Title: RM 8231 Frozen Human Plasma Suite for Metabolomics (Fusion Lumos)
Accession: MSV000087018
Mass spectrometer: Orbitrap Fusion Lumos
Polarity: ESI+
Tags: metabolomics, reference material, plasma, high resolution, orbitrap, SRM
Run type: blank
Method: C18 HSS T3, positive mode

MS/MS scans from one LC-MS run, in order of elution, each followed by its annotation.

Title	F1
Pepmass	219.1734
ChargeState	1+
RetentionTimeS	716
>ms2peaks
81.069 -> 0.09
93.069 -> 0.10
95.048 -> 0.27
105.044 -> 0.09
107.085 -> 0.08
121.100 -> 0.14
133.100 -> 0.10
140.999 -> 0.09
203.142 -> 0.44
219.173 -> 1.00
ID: The ion is C15H23O+. (p = 1.00).
Annotated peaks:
- m/z 81.069 C6H9+
- m/z 93.069 C7H9+
- m/z 95.048 C6H7O+
- m/z 107.085 C8H11+
- m/z 121.100 C9H13+ loss of C6H10O
- m/z 133.100 C10H13+ loss of C5H10O
- m/z 203.142 C14H19O+ loss of CH4
- m/z 219.173 C15H23O+ (precursor)
Possible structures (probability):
- 3,5-Di-tert-butyl-4-hydroxybenzyl alcohol, CC(C)(C)c1cc(CO)cc(C(C)(C)C)c1O as [M+H-H2O]+: 0.19
- Muurolladie-3-One, CC1=CC2C(CC1=O)C(C)=CCC2C(C)C as [M+H]+: 0.04
- something else: 0.77

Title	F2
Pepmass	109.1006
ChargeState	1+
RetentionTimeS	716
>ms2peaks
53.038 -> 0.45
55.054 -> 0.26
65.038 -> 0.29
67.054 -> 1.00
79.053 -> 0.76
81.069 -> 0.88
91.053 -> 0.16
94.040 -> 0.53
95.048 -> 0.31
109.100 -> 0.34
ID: The ion is C8H13+. Possibly formed in the source. (p = 0.99).
Annotated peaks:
- m/z 53.038 C4H5+ loss of C4H8
- m/z 55.054 C4H7+ loss of C4H6
- m/z 65.038 C5H5+ loss of C3H8
- m/z 67.054 C5H7+ loss of C3H6
- m/z 79.053 C6H7+ loss of C2H6
- m/z 81.069 C6H9+ loss of C2H4
- m/z 109.100 C8H13+ (precursor)

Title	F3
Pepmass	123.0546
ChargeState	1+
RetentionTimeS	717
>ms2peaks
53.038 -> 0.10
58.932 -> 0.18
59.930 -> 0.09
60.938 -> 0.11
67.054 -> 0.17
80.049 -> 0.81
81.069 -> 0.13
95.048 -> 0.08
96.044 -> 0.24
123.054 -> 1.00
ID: [M+H]+ of C6H6N2O: Nicotinamide, NC(=O)c1cccnc1. (p = 0.95).
Annotated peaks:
- m/z 53.038 C4H5+ loss of C2H2N2O
- m/z 67.054 C5H7+ loss of CN2O
- m/z 80.049 C5H6N+ loss of HNCO
- m/z 96.044 C5H6NO+ loss of HCN
- m/z 123.054 C6H7N2O+ (precursor)
Possible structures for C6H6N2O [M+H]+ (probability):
- Nicotinamide, NC(=O)c1cccnc1: 0.95
- something else: 0.05

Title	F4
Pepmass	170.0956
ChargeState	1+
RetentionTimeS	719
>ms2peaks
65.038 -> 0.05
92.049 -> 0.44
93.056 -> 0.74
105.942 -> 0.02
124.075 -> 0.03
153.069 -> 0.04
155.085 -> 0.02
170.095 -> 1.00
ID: The ion is C12H12N+. (p = 1.00).
Annotated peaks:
- m/z 65.038 C5H5+
- m/z 92.049 C6H6N+ loss of C6H6
- m/z 93.056 C6H7N+•
- m/z 153.069 C12H9+ loss of NH3
- m/z 170.095 C12H12N+ (precursor)

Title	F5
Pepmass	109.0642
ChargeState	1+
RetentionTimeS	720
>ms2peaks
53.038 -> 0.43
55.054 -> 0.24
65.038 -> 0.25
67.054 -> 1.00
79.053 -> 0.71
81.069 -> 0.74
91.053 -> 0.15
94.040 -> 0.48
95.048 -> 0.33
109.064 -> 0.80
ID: Ion C7H9O+, likely [M+H]+ of C7H8O; structure open. (p = 0.97).
Annotated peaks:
- m/z 53.038 C4H5+ loss of C3H4O
- m/z 55.054 C4H7+ loss of C3H2O
- m/z 65.038 C5H5+ loss of C2H4O
- m/z 67.054 C5H7+ loss of C2H2O
- m/z 79.053 C6H7+ loss of CH2O
- m/z 81.069 C6H9+ loss of CO
- m/z 91.053 C7H7+ loss of H2O
- m/z 94.040 C6H6O+•
- m/z 95.048 C6H7O+ loss of CH2
- m/z 109.064 C7H9O+ (precursor)

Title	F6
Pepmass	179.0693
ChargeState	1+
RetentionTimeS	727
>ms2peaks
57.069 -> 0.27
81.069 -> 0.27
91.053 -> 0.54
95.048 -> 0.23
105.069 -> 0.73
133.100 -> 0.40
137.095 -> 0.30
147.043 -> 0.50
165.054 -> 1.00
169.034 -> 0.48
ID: The ion is C10H11O3+. (p = 1.00).
Annotated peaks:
- m/z 81.069 C6H9+ loss of C4H2O3
- m/z 91.053 C7H7+ loss of C3H4O3
- m/z 95.048 C6H7O+ loss of C4H4O2
- m/z 105.069 C8H9+ loss of C2H2O3
- m/z 147.043 C9H7O2+ loss of CH4O
- m/z 165.054 C9H9O3+ loss of CH2

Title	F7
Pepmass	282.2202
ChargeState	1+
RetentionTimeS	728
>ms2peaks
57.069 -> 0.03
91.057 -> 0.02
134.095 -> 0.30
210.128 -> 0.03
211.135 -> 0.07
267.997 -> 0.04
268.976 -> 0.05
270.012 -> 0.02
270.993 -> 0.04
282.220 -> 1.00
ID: The ion is C20H28N+. (p = 0.98).
Annotated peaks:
- m/z 57.069 C4H9+
- m/z 134.095 C9H12N+
- m/z 211.135 C15H17N+•
- m/z 282.220 C20H28N+ (precursor)
Possible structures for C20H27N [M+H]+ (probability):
- N-phenyl-4-(2,4,4-trimethylpentan-2-yl)aniline, CC(C)(C)CC(C)(C)c1ccc(Nc2ccccc2)cc1: 0.14
- DBDPA, CC(C)(C)c1ccc(Nc2ccc(C(C)(C)C)cc2)cc1: 0.04
- something else: 0.82

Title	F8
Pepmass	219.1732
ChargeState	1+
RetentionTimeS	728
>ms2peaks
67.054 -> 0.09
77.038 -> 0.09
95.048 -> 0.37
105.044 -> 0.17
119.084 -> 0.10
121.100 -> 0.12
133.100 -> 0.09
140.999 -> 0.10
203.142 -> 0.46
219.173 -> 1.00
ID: The ion is C15H23O+. (p = 1.00).
Annotated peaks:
- m/z 67.054 C5H7+
- m/z 77.038 C6H5+
- m/z 95.048 C6H7O+
- m/z 119.084 C9H11+
- m/z 121.100 C9H13+ loss of C6H10O
- m/z 133.100 C10H13+ loss of C5H10O
- m/z 203.142 C14H19O+ loss of CH4
- m/z 219.173 C15H23O+ (precursor)
Possible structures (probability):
- 3,5-Di-tert-butyl-4-hydroxybenzyl alcohol, CC(C)(C)c1cc(CO)cc(C(C)(C)C)c1O as [M+H-H2O]+: 0.19
- Muurolladie-3-One, CC1=CC2C(CC1=O)C(C)=CCC2C(C)C as [M+H]+: 0.04
- something else: 0.77

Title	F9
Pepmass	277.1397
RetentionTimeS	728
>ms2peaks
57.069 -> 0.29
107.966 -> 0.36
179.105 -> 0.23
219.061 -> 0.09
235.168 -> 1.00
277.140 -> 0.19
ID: No annotation.

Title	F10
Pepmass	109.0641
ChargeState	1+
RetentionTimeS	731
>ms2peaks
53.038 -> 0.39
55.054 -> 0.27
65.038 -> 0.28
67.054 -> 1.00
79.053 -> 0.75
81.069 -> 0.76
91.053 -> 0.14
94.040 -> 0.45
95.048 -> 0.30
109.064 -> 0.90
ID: The ion is C7H9O+. (p = 1.00).
Annotated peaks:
- m/z 53.038 C4H5+ loss of C3H4O
- m/z 55.054 C4H7+ loss of C3H2O
- m/z 65.038 C5H5+ loss of C2H4O
- m/z 67.054 C5H7+ loss of C2H2O
- m/z 79.053 C6H7+ loss of CH2O
- m/z 81.069 C6H9+ loss of CO
- m/z 91.053 C7H7+ loss of H2O
- m/z 94.040 C6H6O+•
- m/z 95.048 C6H7O+ loss of CH2
- m/z 109.064 C7H9O+ (precursor)

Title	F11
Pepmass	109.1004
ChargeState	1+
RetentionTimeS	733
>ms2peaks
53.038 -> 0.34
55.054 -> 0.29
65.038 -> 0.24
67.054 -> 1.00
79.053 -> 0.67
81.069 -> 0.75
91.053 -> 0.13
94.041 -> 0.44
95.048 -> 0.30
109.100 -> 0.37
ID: The ion is C8H13+. (p = 0.99).
Annotated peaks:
- m/z 53.038 C4H5+ loss of C4H8
- m/z 55.054 C4H7+ loss of C4H6
- m/z 65.038 C5H5+ loss of C3H8
- m/z 67.054 C5H7+ loss of C3H6
- m/z 79.053 C6H7+ loss of C2H6
- m/z 81.069 C6H9+ loss of C2H4
- m/z 109.100 C8H13+ (precursor)

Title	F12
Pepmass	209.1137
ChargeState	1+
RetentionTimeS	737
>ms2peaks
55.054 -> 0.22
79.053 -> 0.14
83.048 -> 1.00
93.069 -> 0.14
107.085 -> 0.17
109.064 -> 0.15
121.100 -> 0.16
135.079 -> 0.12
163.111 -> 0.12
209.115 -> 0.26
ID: The ion is C12H17O3+. (p = 0.92).
Annotated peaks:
- m/z 55.054 C4H7+
- m/z 79.053 C6H7+
- m/z 83.048 C5H7O+
- m/z 93.069 C7H9+
- m/z 107.085 C8H11+
- m/z 109.064 C7H9O+
- m/z 121.100 C9H13+ loss of C3H4O3
- m/z 135.079 C9H11O+ loss of C3H6O2
- m/z 163.111 C11H15O+ loss of CH2O2
- m/z 209.115 C12H17O3+ (precursor)

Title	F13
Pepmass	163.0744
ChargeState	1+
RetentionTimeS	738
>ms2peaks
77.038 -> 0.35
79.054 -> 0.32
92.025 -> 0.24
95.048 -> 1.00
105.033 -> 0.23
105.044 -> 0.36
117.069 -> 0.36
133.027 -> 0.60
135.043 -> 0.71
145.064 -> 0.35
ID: The ion is C10H11O2+. (p = 1.00).
Annotated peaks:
- m/z 77.038 C6H5+ loss of C4H6O2
- m/z 79.054 C6H7+ loss of C4H4O2
- m/z 92.025 C6H4O+•
- m/z 95.048 C6H7O+ loss of C4H4O
- m/z 105.033 C7H5O+ loss of C3H6O
- m/z 117.069 C9H9+ loss of CH2O2
- m/z 133.027 C8H5O2+ loss of C2H6
- m/z 135.043 C8H7O2+ loss of C2H4
- m/z 145.064 C10H9O+ loss of H2O

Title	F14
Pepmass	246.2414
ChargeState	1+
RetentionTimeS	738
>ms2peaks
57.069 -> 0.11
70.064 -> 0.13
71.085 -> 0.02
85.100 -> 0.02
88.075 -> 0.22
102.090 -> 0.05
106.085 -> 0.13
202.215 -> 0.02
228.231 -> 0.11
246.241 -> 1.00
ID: The ion is C14H32NO2+. (p = 1.00).
Annotated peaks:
- m/z 57.069 C4H9+
- m/z 71.085 C5H11+
- m/z 85.100 C6H13+
- m/z 202.215 C12H28NO+ loss of C2H4O
- m/z 228.231 C14H30NO+ loss of H2O
- m/z 246.241 C14H32NO2+ (precursor)

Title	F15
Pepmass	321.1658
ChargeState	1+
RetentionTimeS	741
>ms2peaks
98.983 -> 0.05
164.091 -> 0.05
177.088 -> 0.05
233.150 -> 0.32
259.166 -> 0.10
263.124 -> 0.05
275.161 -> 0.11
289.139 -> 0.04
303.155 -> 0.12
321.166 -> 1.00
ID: Ion C16H26NaO5+, likely [M+Na]+ of C16H26O5; structure open. (p = 0.97).
Annotated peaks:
- m/z 233.150 C13H22NaO2+ loss of C3H4O3
- m/z 259.166 C15H24NaO2+ loss of CH2O3
- m/z 263.124 C13H20NaO4+ loss of C3H6O
- m/z 275.161 C15H24NaO3+ loss of CH2O2
- m/z 289.139 C15H22NaO4+ loss of CH4O
- m/z 303.155 C16H24NaO4+ loss of H2O
- m/z 321.166 C16H26NaO5+ (precursor)

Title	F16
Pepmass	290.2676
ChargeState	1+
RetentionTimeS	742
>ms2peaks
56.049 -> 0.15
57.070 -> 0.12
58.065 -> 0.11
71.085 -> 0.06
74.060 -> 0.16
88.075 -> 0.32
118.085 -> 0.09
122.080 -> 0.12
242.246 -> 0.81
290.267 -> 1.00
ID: Ion C16H36NO3+, likely [M+H]+ of C16H35NO3; structure open. (p = 0.90).
Annotated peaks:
- m/z 56.049 C3H6N+
- m/z 57.070 C4H9+
- m/z 58.065 C3H8N+
- m/z 71.085 C5H11+
- m/z 74.060 C3H8NO+
- m/z 88.075 C4H10NO+
- m/z 118.085 C5H12NO2+
- m/z 122.080 C4H12NO3+
- m/z 242.246 C15H32NO+ loss of CH4O2
- m/z 290.267 C16H36NO3+ (precursor)
Possible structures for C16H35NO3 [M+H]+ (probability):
- N,N-bis(2-hydroxyethyl)dodecan-1-amine oxide, CCCCCCCCCCCC[N+]([O-])(CCO)CCO: 0.49
- something else: 0.51

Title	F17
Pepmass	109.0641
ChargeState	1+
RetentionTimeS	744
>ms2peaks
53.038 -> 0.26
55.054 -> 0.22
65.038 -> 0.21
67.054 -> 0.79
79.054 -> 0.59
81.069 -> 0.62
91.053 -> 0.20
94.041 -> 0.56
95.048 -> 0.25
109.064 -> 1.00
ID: The ion is C7H9O+. (p = 1.00).
Annotated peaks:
- m/z 53.038 C4H5+ loss of C3H4O
- m/z 55.054 C4H7+ loss of C3H2O
- m/z 65.038 C5H5+ loss of C2H4O
- m/z 67.054 C5H7+ loss of C2H2O
- m/z 79.054 C6H7+ loss of CH2O
- m/z 81.069 C6H9+ loss of CO
- m/z 91.053 C7H7+ loss of H2O
- m/z 94.041 C6H6O+•
- m/z 95.048 C6H7O+ loss of CH2
- m/z 109.064 C7H9O+ (precursor)

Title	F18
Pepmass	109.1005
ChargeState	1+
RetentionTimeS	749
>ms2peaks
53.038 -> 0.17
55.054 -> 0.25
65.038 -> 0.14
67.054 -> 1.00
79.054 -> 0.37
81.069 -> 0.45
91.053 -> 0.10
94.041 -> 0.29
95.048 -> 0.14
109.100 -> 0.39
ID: The ion is C8H13+. (p = 0.99).
Annotated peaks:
- m/z 53.038 C4H5+ loss of C4H8
- m/z 55.054 C4H7+ loss of C4H6
- m/z 65.038 C5H5+ loss of C3H8
- m/z 67.054 C5H7+ loss of C3H6
- m/z 79.054 C6H7+ loss of C2H6
- m/z 81.069 C6H9+ loss of C2H4
- m/z 109.100 C8H13+ (precursor)

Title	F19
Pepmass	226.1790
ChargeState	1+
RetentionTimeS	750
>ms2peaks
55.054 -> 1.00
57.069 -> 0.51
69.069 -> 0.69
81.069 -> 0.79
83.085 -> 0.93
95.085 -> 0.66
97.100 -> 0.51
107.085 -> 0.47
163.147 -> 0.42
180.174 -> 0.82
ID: The ion is C13H24NO2+. (p = 0.99).
Annotated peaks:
- m/z 55.054 C4H7+
- m/z 57.069 C4H9+
- m/z 69.069 C5H9+
- m/z 81.069 C6H9+
- m/z 83.085 C6H11+
- m/z 95.085 C7H11+
- m/z 97.100 C7H13+
- m/z 107.085 C8H11+
- m/z 163.147 C12H19+ loss of CH5NO2
- m/z 180.174 C12H22N+ loss of CH2O2

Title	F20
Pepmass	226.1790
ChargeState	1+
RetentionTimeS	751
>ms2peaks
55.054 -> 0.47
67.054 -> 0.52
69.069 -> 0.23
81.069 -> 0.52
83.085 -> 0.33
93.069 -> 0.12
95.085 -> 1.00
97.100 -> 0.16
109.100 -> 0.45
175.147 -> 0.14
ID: The ion is C13H24NO2+. (p = 0.94).
Annotated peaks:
- m/z 55.054 C4H7+
- m/z 67.054 C5H7+
- m/z 69.069 C5H9+
- m/z 81.069 C6H9+
- m/z 83.085 C6H11+
- m/z 93.069 C7H9+
- m/z 95.085 C7H11+
- m/z 97.100 C7H13+
- m/z 109.100 C8H13+
